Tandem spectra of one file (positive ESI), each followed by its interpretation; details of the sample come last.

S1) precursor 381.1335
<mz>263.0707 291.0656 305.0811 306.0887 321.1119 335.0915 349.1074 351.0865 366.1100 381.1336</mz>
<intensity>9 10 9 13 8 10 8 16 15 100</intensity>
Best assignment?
The ion is C22H21O6+. Collision energy 27.5.
Annotated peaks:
- m/z 263.0707 C17H11O3+
- m/z 291.0656 C18H11O4+ loss of C4H10O2
- m/z 305.0811 C19H13O4+ loss of C3H8O2
- m/z 306.0887 C19H14O4+•
- m/z 321.1119 C20H17O4+ loss of C2H4O2
- m/z 335.0915 C20H15O5+ loss of C2H6O
- m/z 349.1074 C21H17O5+ loss of CH4O
- m/z 351.0865 C20H15O6+ loss of C2H6
- m/z 366.1100 C21H18O6+•
- m/z 381.1336 precursor

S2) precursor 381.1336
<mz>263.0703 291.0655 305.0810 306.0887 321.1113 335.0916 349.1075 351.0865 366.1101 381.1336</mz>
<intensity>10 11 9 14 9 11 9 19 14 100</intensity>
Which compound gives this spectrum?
The ion is C22H21O6+. Collision energy 27.5.
Annotated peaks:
- m/z 263.0703 C17H11O3+
- m/z 291.0655 C18H11O4+ loss of C4H10O2
- m/z 305.0810 C19H13O4+ loss of C3H8O2
- m/z 306.0887 C19H14O4+•
- m/z 335.0916 C20H15O5+ loss of C2H6O
- m/z 349.1075 C21H17O5+ loss of CH4O
- m/z 351.0865 C20H15O6+ loss of C2H6
- m/z 366.1101 C21H18O6+•
- m/z 381.1336 precursor

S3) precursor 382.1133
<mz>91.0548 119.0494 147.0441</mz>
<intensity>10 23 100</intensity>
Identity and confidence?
Ion formula probably C17H20NO9+. Collision energy 27.5.
Annotated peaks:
- m/z 91.0548 C7H7+
- m/z 119.0494 C8H7O+
- m/z 147.0441 C9H7O2+

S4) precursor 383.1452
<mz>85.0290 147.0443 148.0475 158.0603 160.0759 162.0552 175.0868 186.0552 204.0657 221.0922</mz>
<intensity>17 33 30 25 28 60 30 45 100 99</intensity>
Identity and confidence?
C17H23N2O8+; most likely C17H22N2O8 as [M+H]+. No structure assigned. Collision energy 27.5.
Annotated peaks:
- m/z 85.0290 C4H5O2+
- m/z 147.0443 C9H7O2+
- m/z 158.0603 C10H8NO+
- m/z 160.0759 C10H10NO+
- m/z 162.0552 C9H8NO2+
- m/z 175.0868 C10H11N2O+
- m/z 186.0552 C11H8NO2+
- m/z 204.0657 C11H10NO3+
- m/z 221.0922 C11H13N2O3+

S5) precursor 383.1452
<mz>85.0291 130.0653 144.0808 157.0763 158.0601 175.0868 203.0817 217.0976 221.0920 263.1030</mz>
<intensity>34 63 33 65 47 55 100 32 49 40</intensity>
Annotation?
C17H23N2O8+; most likely C17H22N2O8 as [M+H]+. No structure assigned. Collision energy 27.5.
Annotated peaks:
- m/z 85.0291 C4H5O2+
- m/z 130.0653 C9H8N+
- m/z 144.0808 C10H10N+
- m/z 157.0763 C10H9N2+
- m/z 158.0601 C10H8NO+
- m/z 175.0868 C10H11N2O+
- m/z 203.0817 C11H11N2O2+
- m/z 217.0976 C12H13N2O2+
- m/z 221.0920 C11H13N2O3+
- m/z 263.1030 C13H15N2O4+

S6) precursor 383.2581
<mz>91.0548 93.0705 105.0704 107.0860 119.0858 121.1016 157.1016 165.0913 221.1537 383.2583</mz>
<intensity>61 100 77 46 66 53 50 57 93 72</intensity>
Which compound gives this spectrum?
C25H35O3+; most likely C25H34O3 as [M+H]+. No structure assigned. Collision energy 27.5.
Annotated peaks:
- m/z 91.0548 C7H7+
- m/z 93.0705 C7H9+
- m/z 105.0704 C8H9+
- m/z 107.0860 C8H11+
- m/z 119.0858 C9H11+
- m/z 121.1016 C9H13+
- m/z 157.1016 C12H13+
- m/z 165.0913 C10H13O2+
- m/z 221.1537 C14H21O2+
- m/z 383.2583 precursor
Structure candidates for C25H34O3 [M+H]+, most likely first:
- 5,6-epoxy-3-hydroxy-5,6-dihydro-12'-apo-beta-caroten-12'-al, CC(C=O)=CC=CC=C(C)C=CC=C(C)C=CC12OC1(C)CC(O)CC2(C)C: 25%
- CC(C=O)=CC=CC=C(C)C=CC=C(C)C=C=C1C(C)(C)CC(O)CC1(C)O: 4%
- CC(C=CC=C(C)C=CC1=C(C)C(=O)C(O)CC1(C)C)=CC=CC=C(C)CO (in silico): 3%
- not listed: 68%

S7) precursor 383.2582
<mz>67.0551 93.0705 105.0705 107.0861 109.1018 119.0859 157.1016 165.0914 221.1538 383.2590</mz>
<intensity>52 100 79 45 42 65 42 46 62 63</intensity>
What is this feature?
C25H35O3+; most likely C25H34O3 as [M+H]+. No structure assigned. Class: Prenol lipids. Collision energy 27.5.
Annotated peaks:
- m/z 67.0551 C5H7+
- m/z 93.0705 C7H9+
- m/z 105.0705 C8H9+
- m/z 107.0861 C8H11+
- m/z 109.1018 C8H13+
- m/z 119.0859 C9H11+
- m/z 157.1016 C12H13+
- m/z 165.0914 C10H13O2+
- m/z 221.1538 C14H21O2+
- m/z 383.2590 precursor
Structure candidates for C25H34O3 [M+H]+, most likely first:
- 5,6-epoxy-3-hydroxy-5,6-dihydro-12'-apo-beta-caroten-12'-al, CC(C=O)=CC=CC=C(C)C=CC=C(C)C=CC12OC1(C)CC(O)CC2(C)C: 25%
- CC(C=O)=CC=CC=C(C)C=CC=C(C)C=C=C1C(C)(C)CC(O)CC1(C)O: 4%
- CC(C=CC=C(C)C=CC1=C(C)C(=O)C(O)CC1(C)C)=CC=CC=C(C)CO (in silico): 3%
- not listed: 68%

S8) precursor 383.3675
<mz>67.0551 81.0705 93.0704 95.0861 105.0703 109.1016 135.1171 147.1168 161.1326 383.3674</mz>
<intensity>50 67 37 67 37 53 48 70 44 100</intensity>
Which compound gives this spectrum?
The ion is C28H47+. Collision energy 27.5.
Annotated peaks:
- m/z 67.0551 C5H7+
- m/z 81.0705 C6H9+
- m/z 93.0704 C7H9+
- m/z 95.0861 C7H11+
- m/z 105.0703 C8H9+
- m/z 109.1016 C8H13+
- m/z 135.1171 C10H15+
- m/z 147.1168 C11H15+
- m/z 161.1326 C12H17+
- m/z 383.3674 precursor
Structure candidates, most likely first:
- Campesterol, CC(C)C(C)CCC(C)C1CCC2C3CC=C4CC(O)CCC4(C)C3CCC12C as [M+H-H2O]+: 26%
- 6alpha-hydroxycampestanol, CC(C)C(C)CCC(C)C1CCC2C3CC(O)C4CC(O)CCC4(C)C3CCC12C as [M+H-2H2O]+: 4%
- not listed: 70%

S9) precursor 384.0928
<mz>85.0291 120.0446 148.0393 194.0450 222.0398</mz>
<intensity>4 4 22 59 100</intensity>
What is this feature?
The ion is C16H18NO10+. Collision energy 27.5.
Annotated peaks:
- m/z 148.0393 C8H6NO2+
- m/z 194.0450 C9H8NO4+
- m/z 222.0398 C10H8NO5+

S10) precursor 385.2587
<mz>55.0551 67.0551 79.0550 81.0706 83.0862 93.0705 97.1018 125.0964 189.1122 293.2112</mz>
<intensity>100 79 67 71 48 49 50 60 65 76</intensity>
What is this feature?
The ion is C21H37O6+. Collision energy 27.5.
Annotated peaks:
- m/z 55.0551 C4H7+
- m/z 67.0551 C5H7+
- m/z 79.0550 C6H7+
- m/z 81.0706 C6H9+
- m/z 83.0862 C6H11+
- m/z 93.0705 C7H9+
- m/z 97.1018 C7H13+
- m/z 125.0964 C8H13O+
- m/z 189.1122 C9H17O4+
- m/z 293.2112 C18H29O3+ loss of C3H8O3

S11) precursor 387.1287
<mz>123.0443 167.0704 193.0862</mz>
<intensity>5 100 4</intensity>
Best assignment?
The ion is C17H23O10+. Collision energy 27.5.
Annotated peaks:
- m/z 123.0443 C7H7O2+
- m/z 167.0704 C9H11O3+
- m/z 193.0862 C11H13O3+

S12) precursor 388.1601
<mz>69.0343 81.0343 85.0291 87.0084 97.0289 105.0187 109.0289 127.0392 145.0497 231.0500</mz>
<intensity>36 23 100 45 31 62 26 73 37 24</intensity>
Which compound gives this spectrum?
C17H26NO9+; most likely C17H22O9 as [M+NH4]+. No structure assigned. Class: Organooxygen compounds. Collision energy 27.5.
Annotated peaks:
- m/z 69.0343 C4H5O+
- m/z 81.0343 C5H5O+
- m/z 85.0291 C4H5O2+
- m/z 87.0084 C3H3O3+
- m/z 97.0289 C5H5O2+
- m/z 105.0187 C3H5O4+
- m/z 109.0289 C6H5O2+
- m/z 127.0392 C6H7O3+
- m/z 145.0497 C6H9O4+
- m/z 231.0500 C9H11O7+
Structure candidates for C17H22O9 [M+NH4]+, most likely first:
- O=C(O)CC(=O)OCC1OC(OCCc2ccccc2)C(O)C(O)C1O (in silico): 15%
- not listed: 85%

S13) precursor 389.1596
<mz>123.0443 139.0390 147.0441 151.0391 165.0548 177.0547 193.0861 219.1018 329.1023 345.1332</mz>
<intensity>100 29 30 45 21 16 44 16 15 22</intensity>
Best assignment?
The ion is C21H25O7+. Collision energy 27.5.
Annotated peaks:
- m/z 123.0443 C7H7O2+
- m/z 139.0390 C7H7O3+
- m/z 147.0441 C9H7O2+
- m/z 151.0391 C8H7O3+
- m/z 165.0548 C9H9O3+
- m/z 177.0547 C10H9O3+
- m/z 193.0861 C11H13O3+
- m/z 219.1018 C13H15O3+
- m/z 329.1023 C18H17O6+ loss of C3H8O
- m/z 345.1332 C19H21O6+ loss of C2H4O

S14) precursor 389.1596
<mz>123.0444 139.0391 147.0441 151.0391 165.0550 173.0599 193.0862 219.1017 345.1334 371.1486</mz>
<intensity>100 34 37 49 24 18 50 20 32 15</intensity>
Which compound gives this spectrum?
The ion is C21H25O7+. Collision energy 27.5.
Annotated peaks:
- m/z 123.0444 C7H7O2+
- m/z 139.0391 C7H7O3+
- m/z 147.0441 C9H7O2+
- m/z 151.0391 C8H7O3+
- m/z 165.0550 C9H9O3+
- m/z 173.0599 C11H9O2+
- m/z 193.0862 C11H13O3+
- m/z 219.1017 C13H15O3+
- m/z 345.1334 C19H21O6+ loss of C2H4O
- m/z 371.1486 C21H23O6+ loss of H2O

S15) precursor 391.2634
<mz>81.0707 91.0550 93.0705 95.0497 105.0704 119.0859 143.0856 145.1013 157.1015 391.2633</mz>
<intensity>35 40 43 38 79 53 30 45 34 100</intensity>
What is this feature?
Ion formula probably C27H35O2+. Collision energy 27.5.
Annotated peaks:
- m/z 81.0707 C6H9+
- m/z 91.0550 C7H7+
- m/z 93.0705 C7H9+
- m/z 95.0497 C6H7O+
- m/z 105.0704 C8H9+
- m/z 119.0859 C9H11+
- m/z 143.0856 C11H11+
- m/z 145.1013 C11H13+
- m/z 157.1015 C12H13+
- m/z 391.2633 precursor

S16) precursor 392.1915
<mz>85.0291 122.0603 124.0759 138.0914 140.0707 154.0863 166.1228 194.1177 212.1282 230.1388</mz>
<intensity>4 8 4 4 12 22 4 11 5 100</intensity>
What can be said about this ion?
C17H30NO9+; most likely C17H29NO9 as [M+H]+. No structure assigned. Collision energy 27.5.
Annotated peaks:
- m/z 85.0291 C4H5O2+
- m/z 122.0603 C7H8NO+
- m/z 138.0914 C8H12NO+
- m/z 140.0707 C7H10NO2+
- m/z 154.0863 C8H12NO2+
- m/z 166.1228 C10H16NO+
- m/z 194.1177 C11H16NO2+
- m/z 212.1282 C11H18NO3+
- m/z 230.1388 C11H20NO4+

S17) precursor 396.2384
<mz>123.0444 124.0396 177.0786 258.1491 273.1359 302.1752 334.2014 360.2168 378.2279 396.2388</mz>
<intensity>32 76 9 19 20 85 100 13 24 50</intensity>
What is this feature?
The ion is C21H34NO6+. Collision energy 27.5.
Annotated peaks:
- m/z 123.0444 C7H7O2+
- m/z 124.0396 C6H6NO2+
- m/z 302.1752 C18H24NO3+ loss of C3H10O3
- m/z 334.2014 C19H28NO4+ loss of C2H6O2
- m/z 360.2168 C21H30NO4+ loss of 2 H2O
- m/z 378.2279 C21H32NO5+ loss of H2O
- m/z 396.2388 precursor

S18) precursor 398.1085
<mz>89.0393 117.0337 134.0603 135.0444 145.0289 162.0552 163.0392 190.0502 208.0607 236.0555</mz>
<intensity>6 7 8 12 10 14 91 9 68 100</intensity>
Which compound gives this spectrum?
The ion is C17H20NO10+. Collision energy 27.5.
Annotated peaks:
- m/z 89.0393 C7H5+
- m/z 117.0337 C8H5O+
- m/z 134.0603 C8H8NO+
- m/z 135.0444 C8H7O2+
- m/z 145.0289 C9H5O2+
- m/z 162.0552 C9H8NO2+
- m/z 163.0392 C9H7O3+
- m/z 190.0502 C10H8NO3+
- m/z 208.0607 C10H10NO4+
- m/z 236.0555 C11H10NO5+

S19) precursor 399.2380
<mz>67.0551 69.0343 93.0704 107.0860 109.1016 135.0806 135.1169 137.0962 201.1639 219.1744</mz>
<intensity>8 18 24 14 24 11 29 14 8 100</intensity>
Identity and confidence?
C21H35O7+; most likely C21H34O7 as [M+H]+. No structure assigned. Collision energy 27.5.
Annotated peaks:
- m/z 67.0551 C5H7+
- m/z 69.0343 C4H5O+
- m/z 93.0704 C7H9+
- m/z 107.0860 C8H11+
- m/z 109.1016 C8H13+
- m/z 135.0806 C9H11O+
- m/z 135.1169 C10H15+
- m/z 137.0962 C9H13O+
- m/z 201.1639 C15H21+
- m/z 219.1744 C15H23O+

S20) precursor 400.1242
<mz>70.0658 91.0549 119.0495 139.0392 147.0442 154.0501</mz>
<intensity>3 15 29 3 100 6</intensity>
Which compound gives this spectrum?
Ion formula probably C17H22NO10+. Collision energy 27.5.
Annotated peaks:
- m/z 91.0549 C7H7+
- m/z 119.0495 C8H7O+
- m/z 147.0442 C9H7O2+
- m/z 154.0501 C7H8NO3+

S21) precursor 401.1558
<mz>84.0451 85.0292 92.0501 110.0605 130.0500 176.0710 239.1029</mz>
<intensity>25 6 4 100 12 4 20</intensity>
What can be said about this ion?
C17H25N2O9+; most likely C17H24N2O9 as [M+H]+. No structure assigned. Collision energy 27.5.
Annotated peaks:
- m/z 84.0451 C4H6NO+
- m/z 85.0292 C4H5O2+
- m/z 92.0501 C6H6N+
- m/z 110.0605 C6H8NO+
- m/z 130.0500 C5H8NO3+
- m/z 239.1029 C11H15N2O4+
Structure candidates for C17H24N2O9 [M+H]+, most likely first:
- NC(CCC(=O)Nc1ccccc1OC1OC(CO)C(O)C(O)C1O)C(=O)O (in silico): 12%
- NC(CCC(=O)Nc1ccc(OC2OC(CO)C(O)C(O)C2O)cc1)C(=O)O (in silico): 3%
- not listed: 85%

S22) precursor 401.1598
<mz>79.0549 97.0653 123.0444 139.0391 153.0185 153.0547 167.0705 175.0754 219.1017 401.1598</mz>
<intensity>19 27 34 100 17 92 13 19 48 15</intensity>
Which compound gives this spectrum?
C22H25O7+; most likely C22H24O7 as [M+H]+. No structure assigned. Collision energy 27.5.
Annotated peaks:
- m/z 79.0549 C6H7+
- m/z 97.0653 C6H9O+
- m/z 123.0444 C7H7O2+
- m/z 139.0391 C7H7O3+
- m/z 153.0185 C7H5O4+
- m/z 153.0547 C8H9O3+
- m/z 167.0705 C9H11O3+
- m/z 175.0754 C11H11O2+
- m/z 219.1017 C13H15O3+
- m/z 401.1598 precursor

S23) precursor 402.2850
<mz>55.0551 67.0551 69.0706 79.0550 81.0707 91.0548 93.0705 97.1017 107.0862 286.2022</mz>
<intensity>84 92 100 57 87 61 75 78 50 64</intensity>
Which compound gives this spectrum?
The ion is C21H40NO6+. Collision energy 27.5.
Annotated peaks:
- m/z 55.0551 C4H7+
- m/z 67.0551 C5H7+
- m/z 69.0706 C5H9+
- m/z 79.0550 C6H7+
- m/z 81.0707 C6H9+
- m/z 91.0548 C7H7+
- m/z 93.0705 C7H9+
- m/z 97.1017 C7H13+
- m/z 107.0862 C8H11+
- m/z 286.2022 C15H28NO4+

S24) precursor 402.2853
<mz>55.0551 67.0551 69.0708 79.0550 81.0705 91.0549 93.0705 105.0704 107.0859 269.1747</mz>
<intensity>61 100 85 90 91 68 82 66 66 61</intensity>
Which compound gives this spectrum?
The ion is C21H40NO6+. Collision energy 27.5.
Annotated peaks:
- m/z 55.0551 C4H7+
- m/z 67.0551 C5H7+
- m/z 69.0708 C5H9+
- m/z 79.0550 C6H7+
- m/z 81.0705 C6H9+
- m/z 91.0549 C7H7+
- m/z 93.0705 C7H9+
- m/z 105.0704 C8H9+
- m/z 107.0859 C8H11+
- m/z 269.1747 C15H25O4+

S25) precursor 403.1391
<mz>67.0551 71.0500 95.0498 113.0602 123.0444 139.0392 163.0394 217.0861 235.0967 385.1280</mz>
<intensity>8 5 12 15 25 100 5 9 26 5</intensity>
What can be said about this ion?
C21H23O8+; most likely C21H22O8 as [M+H]+. No structure assigned. Collision energy 27.5.
Annotated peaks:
- m/z 67.0551 C5H7+
- m/z 71.0500 C4H7O+
- m/z 95.0498 C6H7O+
- m/z 113.0602 C6H9O2+
- m/z 123.0444 C7H7O2+
- m/z 139.0392 C7H7O3+
- m/z 163.0394 C9H7O3+
- m/z 217.0861 C13H13O3+
- m/z 235.0967 C13H15O4+
- m/z 385.1280 C21H21O7+ loss of H2O

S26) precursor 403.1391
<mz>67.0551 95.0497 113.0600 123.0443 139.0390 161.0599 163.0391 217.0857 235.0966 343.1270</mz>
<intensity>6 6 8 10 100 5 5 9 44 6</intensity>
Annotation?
C21H23O8+; most likely C21H22O8 as [M+H]+. No structure assigned. Class: Flavonoids. Collision energy 27.5.
Annotated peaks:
- m/z 67.0551 C5H7+
- m/z 95.0497 C6H7O+
- m/z 113.0600 C6H9O2+
- m/z 123.0443 C7H7O2+
- m/z 139.0390 C7H7O3+
- m/z 161.0599 C10H9O2+
- m/z 163.0391 C9H7O3+
- m/z 217.0857 C13H13O3+
- m/z 235.0966 C13H15O4+

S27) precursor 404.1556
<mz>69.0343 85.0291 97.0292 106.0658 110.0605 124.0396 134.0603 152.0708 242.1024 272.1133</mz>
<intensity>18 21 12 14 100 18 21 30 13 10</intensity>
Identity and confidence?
C17H26NO10+; most likely C17H25NO10 as [M+H]+. No structure assigned. Collision energy 27.5.
Annotated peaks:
- m/z 69.0343 C4H5O+
- m/z 85.0291 C4H5O2+
- m/z 97.0292 C5H5O2+
- m/z 106.0658 C7H8N+
- m/z 110.0605 C6H8NO+
- m/z 124.0396 C6H6NO2+
- m/z 134.0603 C8H8NO+
- m/z 152.0708 C8H10NO2+
- m/z 242.1024 C11H16NO5+
- m/z 272.1133 C12H18NO6+

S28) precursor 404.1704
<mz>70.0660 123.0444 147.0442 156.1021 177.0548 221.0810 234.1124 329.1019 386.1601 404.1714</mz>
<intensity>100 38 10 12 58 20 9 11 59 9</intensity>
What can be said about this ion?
C21H26NO7+; most likely C21H25NO7 as [M+H]+. No structure assigned. Collision energy 27.5.
Annotated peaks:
- m/z 70.0660 C4H8N+
- m/z 123.0444 C7H7O2+
- m/z 147.0442 C9H7O2+
- m/z 156.1021 C8H14NO2+
- m/z 177.0548 C10H9O3+
- m/z 221.0810 C12H13O4+
- m/z 234.1124 C13H16NO3+
- m/z 329.1019 C18H17O6+ loss of C3H9NO
- m/z 386.1601 C21H24NO6+ loss of H2O
- m/z 404.1714 precursor

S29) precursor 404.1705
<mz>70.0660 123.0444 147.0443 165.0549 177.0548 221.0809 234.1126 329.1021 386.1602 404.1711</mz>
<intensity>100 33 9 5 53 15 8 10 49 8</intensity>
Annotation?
C21H26NO7+; most likely C21H25NO7 as [M+H]+. No structure assigned. Collision energy 27.5.
Annotated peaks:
- m/z 70.0660 C4H8N+
- m/z 123.0444 C7H7O2+
- m/z 147.0443 C9H7O2+
- m/z 165.0549 C9H9O3+
- m/z 177.0548 C10H9O3+
- m/z 221.0809 C12H13O4+
- m/z 234.1126 C13H16NO3+
- m/z 329.1021 C18H17O6+ loss of C3H9NO
- m/z 386.1602 C21H24NO6+ loss of H2O
- m/z 404.1711 precursor

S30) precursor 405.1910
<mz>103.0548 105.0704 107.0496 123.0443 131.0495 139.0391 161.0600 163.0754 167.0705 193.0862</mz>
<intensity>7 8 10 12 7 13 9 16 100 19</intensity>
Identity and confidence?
The ion is C22H29O7+. Collision energy 27.5.
Annotated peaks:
- m/z 103.0548 C8H7+
- m/z 105.0704 C8H9+
- m/z 107.0496 C7H7O+
- m/z 123.0443 C7H7O2+
- m/z 131.0495 C9H7O+
- m/z 139.0391 C7H7O3+
- m/z 161.0600 C10H9O2+
- m/z 163.0754 C10H11O2+
- m/z 167.0705 C9H11O3+
- m/z 193.0862 C11H13O3+

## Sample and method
Organism listed for the study: Saraca dives
MS platform: Q Exactive
Project: Reference metabolome of Saraca dives, several tissues, redundant spectra removed
